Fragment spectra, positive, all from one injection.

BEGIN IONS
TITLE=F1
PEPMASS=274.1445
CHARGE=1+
67.054 20 C5H7+
69.070 7 C5H9+
81.070 7 C6H9+
109.101 53 C8H13+
137.096 9 C9H13O+
158.060 6 C10H8NO+
174.092 10 C11H12NO+
186.055 6 C11H8NO2+ loss of C5H12O
186.092 16 C12H12NO+ loss of C4H8O2
190.087 7 C11H12NO2+ loss of C5H8O
200.107 6 C13H14NO+ loss of C3H6O2
210.092 20 C14H12NO+ loss of C2H8O2
214.087 49 C13H12NO2+ loss of C3H8O
223.100 6
228.102 6 C14H14NO2+ loss of C2H6O
228.139 8 C15H18NO+ loss of CH2O2
238.123 25 C16H16NO+ loss of 2 H2O
256.134 100 C16H18NO2+ loss of H2O
END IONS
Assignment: C16H20NO3+; most likely C16H19NO3 as [M+H]+. No structure assigned. Elutes at 455 s.

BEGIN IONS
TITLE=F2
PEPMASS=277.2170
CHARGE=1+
67.054 61 C5H7+
69.070 21 C5H9+
79.054 72 C6H7+
81.070 62 C6H9+
91.054 32 C7H7+
93.070 100 C7H9+
95.085 54 C7H11+
105.070 24 C8H9+
107.086 75 C8H11+
109.101 26 C8H13+
119.086 21 C9H11+
121.101 52 C9H13+
133.101 17 C10H13+
135.117 57 C10H15+
136.076 20
147.117 18 C11H15+
149.133 32 C11H17+
277.218 18 precursor
END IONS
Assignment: Composition C18H29O2+; not identified further. Elutes at 456 s.

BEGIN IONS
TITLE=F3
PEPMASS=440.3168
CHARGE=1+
81.070 13 C6H9+
86.060 100 C4H8NO+
87.044 23 C4H7O2+
104.071 81 C4H10NO2+
119.085 13 C9H11+
120.081 72 C8H10N+
166.087 19 C9H12NO2+
186.113 36 C9H16NO3+
199.149 14 C15H19+
209.133 28 C16H17+
213.164 23 C16H21+
227.143 22 C16H19O+
227.180 12 C17H23+
241.196 17 C18H25+
313.172 14
319.243 34 C24H31+
337.254 54 C24H33O+
440.320 30 precursor
END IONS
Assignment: Composition C28H42NO3+; not identified further. Likely class: Steroids and steroid derivatives. Elutes at 457 s.

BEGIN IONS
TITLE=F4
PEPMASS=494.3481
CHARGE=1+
86.060 60 C4H8NO+
87.044 16 C4H7O2+
87.063 9
104.071 57 C4H10NO2+
105.074 9
186.113 24 C9H16NO3+
187.116 11
209.133 9 C16H17+
210.136 12
214.167 10
227.144 9 C16H19O+
228.147 10
228.183 8
320.246 27
337.253 10
338.256 56
441.320 100 C25H45O6+ loss of C3H3N
459.330 18
END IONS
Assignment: Composition C28H48NO6+; not identified further. Elutes at 457 s.
Possible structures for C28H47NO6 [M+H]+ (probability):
- CCOC(=O)CNC(=O)CCC(C)C1CCC2C3C(O)CC4CC(O)CCC4(C)C3CC(O)C12C, p=14%
- CC(CCC(=O)NCCCC(=O)O)C1CCC2C3C(O)C(O)C4CC(O)CCC4(C)C3CCC12C (in silico), p=3%
- not listed, p=83%

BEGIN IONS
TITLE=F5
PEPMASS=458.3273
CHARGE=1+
86.060 100 C4H8NO+
87.044 23 C4H7O2+
104.070 72 C4H10NO2+
120.081 66 C8H10N+
166.087 26 C9H12NO2+
186.113 56 C9H16NO3+
199.149 14 C15H19+
209.133 24 C16H17+
213.164 28 C16H21+
227.144 24 C16H19O+
227.180 16 C17H23+
241.195 12 C18H25+
293.202 21
294.206 50 C17H28NO3+
299.120 23
319.243 30
337.254 55 C24H33O+
440.318 46 C28H42NO3+ loss of H2O
END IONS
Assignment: Composition C28H44NO4+; not identified further. Elutes at 457 s.

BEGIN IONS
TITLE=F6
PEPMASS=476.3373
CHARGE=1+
83.085 27 C6H11+
86.060 100 C4H8NO+
104.071 79 C4H10NO2+
107.085 23 C8H11+
136.076 36 C8H10NO+
178.160 30 C12H20N+
186.113 46 C9H16NO3+
191.180 29 C14H23+
206.191 25 C14H24N+
209.133 34 C16H17+
213.164 21 C16H21+
220.206 24 C15H26N+
227.144 22 C16H19O+
319.243 39
337.254 66
414.224 23
432.234 45
440.318 88
END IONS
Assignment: Composition C28H46NO5+; not identified further. Elutes at 458 s.

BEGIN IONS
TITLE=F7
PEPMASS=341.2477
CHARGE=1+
81.069 43 C6H9+
93.070 43 C7H9+
95.085 43 C7H11+
105.070 45 C8H9+
107.085 62 C8H11+
119.085 52 C9H11+
133.101 49 C10H13+
145.101 43 C11H13+
147.117 44 C11H15+
159.117 65 C12H15+
161.133 41 C12H17+
171.117 80 C13H15+
173.133 35 C13H17+
185.133 42 C14H17+
199.149 40 C15H19+
213.164 59 C16H21+
281.228 36
341.248 100 precursor
END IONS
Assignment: Composition C23H33O2+; not identified further. Elutes at 458 s.

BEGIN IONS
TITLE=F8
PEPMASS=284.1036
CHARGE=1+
57.070 5
91.054 4
105.070 87 C8H9+
107.085 4
109.101 5
120.081 4 C8H10N+
130.065 22 C9H8N+
150.128 10
164.143 14
167.061 10 C11H7N2+
185.071 100 C11H9N2O+ loss of C4H5NO2
192.175 5
212.144 10
213.066 35 C12H9N2O2+ loss of C3H5NO
238.098 37 C14H12N3O+ loss of CH2O2
240.175 6
254.190 6
284.103 6 precursor
END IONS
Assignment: Tentative composition C15H14N3O3+. Elutes at 459 s.

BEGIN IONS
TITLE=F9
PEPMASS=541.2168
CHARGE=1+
72.081 58 C4H10N+
84.081 17 C5H10N+
107.049 33 C7H7O+
126.128 100 C8H16N+
138.128 25 C9H16N+
173.009 31
178.123 36 C11H16NO+
180.139 57 C11H18NO+
206.118 45 C12H16NO2+
212.111 26 C11H18NOS+
240.106 19 C12H18NO2S+
244.083 91 C11H18NOS2+
272.078 50 C12H18NO2S2+
278.114 20 C13H16N3O4+
285.110 29 C13H21N2OS2+
313.104 22
341.099 27 C15H21N2O3S2+
424.137 44 C19H26N3O4S2+
END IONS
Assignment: Romidepsin, CC=C1NC(=O)C2CSSCCC=CC(CC(=O)NC(C(C)C)C(=O)N2)OC(=O)C(C(C)C)NC1=O or a close isomer (C24H36N4O6S2, [M+H]+). Elutes at 459 s.
Possible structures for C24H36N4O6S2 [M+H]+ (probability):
- Romidepsin, CC=C1NC(=O)C2CSSCCC=CC(CC(=O)NC(C(C)C)C(=O)N2)OC(=O)C(C(C)C)NC1=O, p=96%
- not listed, p=4%

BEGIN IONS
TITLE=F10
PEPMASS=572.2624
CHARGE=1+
98.060 68 C5H8NO+
99.044 8 C5H7O2+
107.086 7 C8H11+
110.096 10 C7H12N+
120.081 40 C8H10N+
128.107 8 C7H14NO+
145.005 12 C6H6ClO2+
150.091 8 C9H12NO+
154.086 32 C8H12NO2+
159.117 9 C12H15+
166.086 73 C9H12NO2+
208.133 11 C12H18NO2+
268.154 11 C14H22NO4+
332.222 39 C20H30NO3+
440.243 6
494.229 10 C26H37ClNO6+ loss of C2H6O3
512.240 100 C26H39ClNO7+ loss of C2H4O2
572.264 7 precursor
END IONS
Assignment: C28H43ClNO9+; most likely C28H42ClNO9 as [M+H]+. No structure assigned. Elutes at 461 s.
Possible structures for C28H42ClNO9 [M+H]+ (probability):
- Thailanstatin B, CC(=O)OC(C)C=CC(=O)NC1CC(C)C(CC=C(C)C=CC2OC(CC(=O)O)CC(O)(CCl)C2O)OC1C, p=56%
- not listed, p=44%

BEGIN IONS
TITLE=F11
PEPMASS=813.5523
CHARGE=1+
209.133 4
225.164 2
227.143 5 C16H19O+
235.149 6 C18H19+
245.154 10 C16H21O2+
253.159 10 C18H21O+
271.170 19 C18H23O2+
285.186 4
297.185 5 C20H25O2+
311.201 3
317.227 15 C24H29+
335.237 43 C24H31O+
353.248 100 C24H33O2+
371.259 43 C24H35O3+
389.270 26 C24H37O4+
END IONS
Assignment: Composition C48H77O10+; not identified further. Elutes at 462 s.
Possible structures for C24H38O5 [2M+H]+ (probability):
- 3-alpha-7-beta-12-keto, CC(CCC(=O)O)C1CCC2C3C(O)CC4CC(O)CCC4(C)C3CC(=O)C12C, p=30%
- not listed, p=70%

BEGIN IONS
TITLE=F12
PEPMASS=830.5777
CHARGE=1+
245.154 9 C16H21O2+
246.157 4
253.159 7 C18H21O+
254.163 4
271.170 20 C18H23O2+
272.173 10
317.227 9 C24H29+
318.231 9
335.237 33 C24H31O+
336.240 29
353.247 100 C24H33O2+
354.251 91
371.259 41 C24H35O3+
372.262 39
389.270 48 C24H37O4+
390.273 45
424.306 16 C24H42NO5+
425.310 15 C21H45O8+
END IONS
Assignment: Composition C48H80NO10+; not identified further. Another ion of the same compound would help confirm this. Elutes at 462 s.

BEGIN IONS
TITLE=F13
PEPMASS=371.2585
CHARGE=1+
81.070 31 C6H9+
93.070 37 C7H9+
95.086 49 C7H11+
105.070 31 C8H9+
107.086 27 C8H11+
133.101 31 C10H13+
145.101 30 C11H13+
157.101 47 C12H13+
159.117 39 C12H15+
197.133 45 C15H17+
199.148 26 C15H19+
209.133 35 C16H17+
211.149 45 C16H19+
227.143 44 C16H19O+
317.227 29 C24H29+ loss of 3 H2O
335.237 76 C24H31O+ loss of 2 H2O
353.248 100 C24H33O2+ loss of H2O
371.258 59 precursor
END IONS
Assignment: Composition C24H35O3+; not identified further. Likely class: Steroids and steroid derivatives. Elutes at 462 s.

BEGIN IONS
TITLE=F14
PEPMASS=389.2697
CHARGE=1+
95.085 28 C7H11+
145.101 21 C11H13+
157.101 21 C12H13+
159.117 20 C12H15+
197.133 20 C15H17+
199.148 23 C15H19+
209.133 29 C16H17+
211.148 19 C16H19+
225.164 19 C17H21+
227.143 33 C16H19O+
235.148 29
245.154 32 C16H21O2+
253.159 30
271.170 28 C18H23O2+
317.227 44 C24H29+ loss of H8O4
335.237 99 C24H31O+ loss of 3 H2O
353.247 100 C24H33O2+ loss of 2 H2O
371.258 31 C24H35O3+ loss of H2O
END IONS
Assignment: Composition C24H37O4+; not identified further. Elutes at 462 s.

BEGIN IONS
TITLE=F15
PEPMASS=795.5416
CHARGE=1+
225.164 4
227.143 4
235.148 5 C18H19+
243.138 5 C16H19O2+
245.154 8 C16H21O2+
253.158 4
271.169 14 C18H23O2+
307.243 10 C23H31+
317.226 9 C24H29+
325.252 3
335.237 37 C24H31O+
353.247 100 C24H33O2+
371.259 50 C24H35O3+
389.164 15
389.211 6 C26H29O3+
389.270 19 C24H37O4+
407.279 4
486.265 4
END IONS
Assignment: Composition C48H75O9+; not identified further. Another ion of the same compound would help confirm this. Elutes at 464 s.

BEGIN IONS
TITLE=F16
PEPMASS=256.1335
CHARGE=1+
55.054 10 C4H7+
67.054 44 C5H7+
69.070 6 C5H9+
81.070 10 C6H9+
95.085 14 C7H11+
109.101 36 C8H13+
139.075 12 C8H11O2+
146.024 9
158.060 11 C10H8NO+ loss of C6H10O
158.096 7 C11H12N+ loss of C5H6O2
174.055 11 C10H8NO2+ loss of C6H10
186.092 15 C12H12NO+ loss of C4H6O
200.107 8 C13H14NO+ loss of C3H4O
214.087 15 C13H12NO2+ loss of C3H6
228.102 8 C14H14NO2+ loss of C2H4
228.139 14 C15H18NO+ loss of CO
238.123 19 C16H16NO+ loss of H2O
256.133 100 precursor
END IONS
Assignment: Composition C16H18NO2+; not identified further. Elutes at 465 s.

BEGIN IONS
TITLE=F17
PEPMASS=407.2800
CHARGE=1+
145.101 16 C11H13+
147.117 16 C11H15+
159.117 11 C12H15+
161.133 10 C12H17+
197.133 20 C15H17+
199.148 16 C15H19+
211.148 10 C16H19+
213.164 29 C16H21+
225.164 11
227.143 10
231.175 12 C16H23O+
243.138 72
245.154 12 C16H21O2+
271.170 13
307.243 65 C23H31+
335.237 35 C24H31O+ loss of H8O4
353.248 100 C24H33O2+ loss of 3 H2O
371.259 21 C24H35O3+ loss of 2 H2O
END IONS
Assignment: 3-alpha-7-beta-12-keto, C24H38O5, [M+H]+, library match (level 2). SMILES CC(CCC(=O)O)C1CCC2C3C(O)CC4CC(O)CCC4(C)C3CC(=O)C12C. Elutes at 465 s.

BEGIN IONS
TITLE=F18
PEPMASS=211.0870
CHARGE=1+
70.065 28
72.044 1
86.060 3
86.096 10
98.060 7
114.055 1
114.092 2
138.128 2
167.061 3 C11H7N2+ loss of C2H4O
168.069 1
169.076 43 C11H9N2+ loss of C2H2O
183.150 1
185.071 5 C11H9N2O+ loss of C2H2
193.076 34 C13H9N2+ loss of H2O
211.087 100 precursor
END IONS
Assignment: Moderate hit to 1-acetyl beta carboline, CC(=O)c1nccc2c1[nH]c1ccccc12; C13H10N2O as [M+H]+. The formula is firmer than the structure. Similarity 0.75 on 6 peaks. Elutes at 465 s.

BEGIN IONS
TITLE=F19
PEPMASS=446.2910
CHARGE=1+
76.040 21
107.086 15 C8H11+
121.102 14 C9H13+
145.102 14 C11H13+
158.082 16
199.149 23 C15H19+
209.133 19 C16H17+
227.144 36 C16H19O+
235.149 19 C18H19+
243.139 24 C16H19O2+
253.159 23 C18H21O+
307.243 30 C23H31+
317.227 36 C24H29+
335.237 100 C24H31O+
353.247 81 C24H33O2+ loss of C2H7NO3
371.258 69 C24H35O3+ loss of C2H5NO2
428.279 16 C26H38NO4+ loss of H2O
446.287 25 precursor
END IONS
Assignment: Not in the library, but it fragments like a known compound (CC(CCC(=O)OCCN)C1CCC2C3C(O)CC4CC(O)CCC4(C)C3CC(=O)C12C) offset by -4.0313 = -H4. So [M+H]+ of C26H39NO5. Likely change: four fewer hydrogens (two more double bonds or rings). The link is tentative. Elutes at 466 s.

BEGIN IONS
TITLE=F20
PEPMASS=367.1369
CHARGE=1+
67.054 6 C5H7+
69.070 5 C5H9+
70.065 9
81.070 7 C6H9+
91.054 5 C7H7+
95.085 9 C7H11+
109.101 7 C8H13+
117.070 5 C9H9+
121.101 5 C9H13+
137.024 6 C7H5O3+
157.076 4
180.174 7
186.149 4
195.063 100 C8H12NaO4+
205.097 5
281.100 65 C12H18NaO6+ loss of C4H6O2
295.247 10
367.137 58 precursor
END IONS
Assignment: Composition C16H24NaO8+; not identified further. Elutes at 467 s.

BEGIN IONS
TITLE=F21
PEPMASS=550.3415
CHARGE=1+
72.081 5
109.101 30 C8H13+
127.112 14 C8H15O+
143.107 5 C8H15O2+
217.098 6
227.180 6 C17H23+
253.196 15 C19H25+
255.212 6 C19H27+
271.207 11
281.228 8
309.261 5 C20H37S+
325.254 7
363.306 48
381.318 100 C24H45OS+
399.328 81 C24H47O2S+
417.339 35 C24H49O3S+
461.275 5
479.285 8 C27H43O5S+ loss of H9NO3
END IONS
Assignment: C27H52NO8S+; most likely C27H48O8S as [M+NH4]+. No structure assigned. Elutes at 468 s.
Possible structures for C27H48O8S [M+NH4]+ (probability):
- CC(CCCC(C)(O)COS(=O)(=O)O)C1CCC2C3C(O)CC4CC(O)CCC4(C)C3CC(O)C12C, p=14%
- 5b-Cyprinol sulfate, CC(CCCC(CO)COS(=O)(=O)O)C1CCC2C3C(O)CC4CC(O)CCC4(C)C3CC(O)C12C, p=6%
- CC(CO)C(CCC(C)C1CCC2C3C(O)CC4CC(O)CCC4(C)C3CC(O)C12C)OS(=O)(=O)O (in silico), p=3%
- not listed, p=77%

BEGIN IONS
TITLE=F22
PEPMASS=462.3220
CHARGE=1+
90.055 75 C3H8NO2+
107.086 10 C8H11+
159.117 13 C12H15+
172.097 38 C8H14NO3+
185.133 8 C14H17+
199.149 19 C15H19+
209.133 42 C16H17+
211.149 13 C16H19+
213.164 30 C16H21+
223.149 9 C17H19+
225.165 12 C17H21+
227.144 32 C16H19O+
227.180 18 C17H23+
241.196 11 C18H25+
295.243 8 C22H31+
319.243 55 C24H31+
337.254 100 C24H33O+
426.301 66 C27H40NO3+ loss of 2 H2O
END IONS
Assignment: Composition C27H44NO5+; not identified further. Elutes at 469 s.

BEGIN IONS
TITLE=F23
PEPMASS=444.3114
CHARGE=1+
90.055 87 C3H8NO2+
95.086 10 C7H11+
107.086 12 C8H11+
157.101 11 C12H13+
159.117 15 C12H15+
172.097 45 C8H14NO3+
185.133 11 C14H17+
199.148 27 C15H19+
209.133 47 C16H17+
211.148 16 C16H19+
213.164 35 C16H21+
225.164 16 C17H21+
227.143 37 C16H19O+
227.180 18 C17H23+
241.195 12 C18H25+
319.242 58 C24H31+
337.253 100 C24H33O+
426.301 50 C27H40NO3+ loss of H2O
END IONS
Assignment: Composition C27H42NO4+; not identified further. Elutes at 470 s.

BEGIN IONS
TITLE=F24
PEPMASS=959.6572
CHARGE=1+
172.097 5 C8H14NO3+
199.148 4
209.132 5 C16H17+
211.147 2
213.164 4 C16H21+
227.141 3
227.178 2
319.242 15 C24H31+
337.253 39 C24H33O+
339.130 2
426.301 100 C27H40NO3+
426.367 5
444.311 38 C27H42NO4+
462.322 21 C27H44NO5+
464.282 4
480.332 10 C27H46NO6+
535.206 4
END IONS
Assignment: Composition C54H91N2O12+; not identified further. Elutes at 471 s.
Possible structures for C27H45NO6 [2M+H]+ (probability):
- Ala-CA, CC(NC(=O)CCC(C)C1CCC2C3C(O)CC4CC(O)CCC4(C)C3CC(O)C12C)C(=O)O, p=20%
- Cholylsarcosine, CC(CCC(=O)N(C)CC(=O)O)C1CCC2C3C(O)CC4CC(O)CCC4(C)C3CC(O)C12C, p=5%
- not listed, p=75%

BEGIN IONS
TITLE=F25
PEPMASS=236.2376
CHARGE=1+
55.054 26 C4H7+
69.070 17 C5H9+
72.081 22 C4H10N+
81.070 23 C6H9+
93.070 22 C7H9+
95.086 27 C7H11+
107.086 32 C8H11+
109.101 36 C8H13+
121.101 20 C9H13+
124.112 16 C8H14N+
136.112 23 C9H14N+
138.128 25 C9H16N+ loss of C7H14
150.128 35 C10H16N+ loss of C6H14
152.144 18 C10H18N+ loss of C6H12
164.144 41 C11H18N+ loss of C5H12
165.164 18 C12H21+ loss of C4H9N
178.159 27 C12H20N+ loss of C4H10
236.238 100 precursor
END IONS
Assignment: Composition C16H30N+; not identified further. Elutes at 472 s.

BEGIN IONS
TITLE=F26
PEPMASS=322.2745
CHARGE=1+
69.070 10 C5H9+
88.039 7 C3H6NO2+
93.070 13 C7H9+
107.086 14 C8H11+
121.101 10 C9H13+
135.117 12 C10H15+
136.112 30 C9H14N+
150.128 19 C10H16N+
164.144 45 C11H18N+
178.159 33 C12H20N+
191.180 17 C14H23+
192.175 10 C13H22N+
206.191 30 C14H24N+
207.199 18
222.149 7 C13H20NO2+
250.181 11 C15H24NO2+ loss of C5H12
292.228 9 C18H30NO2+ loss of C2H6
322.275 100 precursor
END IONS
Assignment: C20H36NO2+; most likely C20H35NO2 as [M+H]+. No structure assigned. Elutes at 473 s.

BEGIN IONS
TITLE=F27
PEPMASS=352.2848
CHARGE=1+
95.085 2
98.060 7 C5H8NO+
100.112 3
107.085 3
121.101 2
136.112 19 C9H14N+
150.128 9 C10H16N+
163.148 3
178.159 12 C12H20N+
179.167 4
236.165 2
250.180 3
280.228 100 C17H30NO2+ loss of C4H8O
292.191 4
352.285 6 precursor
END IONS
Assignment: Composition C21H38NO3+; not identified further. Elutes at 474 s.

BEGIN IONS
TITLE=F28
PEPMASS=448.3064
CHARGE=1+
76.039 99 C2H6NO2+
147.117 10 C11H15+
158.081 11 C7H12NO3+
159.117 29 C12H15+
161.133 17 C12H17+
199.148 13 C15H19+
209.133 11 C16H17+
211.149 21 C16H19+
213.164 12 C16H21+
223.149 10 C17H19+
227.144 9 C16H19O+
229.159 11 C16H21O+
237.164 16 C18H21+
319.243 50 C24H31+
337.253 100 C24H33O+
355.264 57 C24H35O2+ loss of C2H7NO3
412.285 16 C26H38NO3+ loss of 2 H2O
430.296 37 C26H40NO4+ loss of H2O
END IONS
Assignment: C26H42NO5+; most likely C26H41NO5 as [M+H]+. No structure assigned. Elutes at 475 s.
Possible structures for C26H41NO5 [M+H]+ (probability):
- 7-oxo-glycolithocholate, CC(CCC(=O)NCC(=O)O)C1CCC2C3C(=O)CC4CC(O)CCC4(C)C3CCC12C, p=18%
- CC(CCC(=O)NCC(=O)O)C1CCC2C3CC(=O)C4CC(O)CCC4(C)C3CCC12C (in silico), p=3%
- not listed, p=79%

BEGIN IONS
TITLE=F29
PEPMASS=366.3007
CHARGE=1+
136.112 19 C9H14N+
150.128 8 C10H16N+
178.159 15 C12H20N+
179.167 6
238.180 2
250.180 3
264.196 3
294.243 100 C18H32NO2+ loss of C4H8O
366.300 6 precursor
END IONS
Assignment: Composition C22H40NO3+; not identified further. Elutes at 475 s.

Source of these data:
Species: Burkholderia
MS platform: Orbitrap ID-X
Preparation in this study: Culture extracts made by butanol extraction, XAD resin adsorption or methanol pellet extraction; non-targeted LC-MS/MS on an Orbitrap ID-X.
Medium: 2S4G
Extract: butanol
Method: Orbitrap ID-X LC-MS/MS
Dataset: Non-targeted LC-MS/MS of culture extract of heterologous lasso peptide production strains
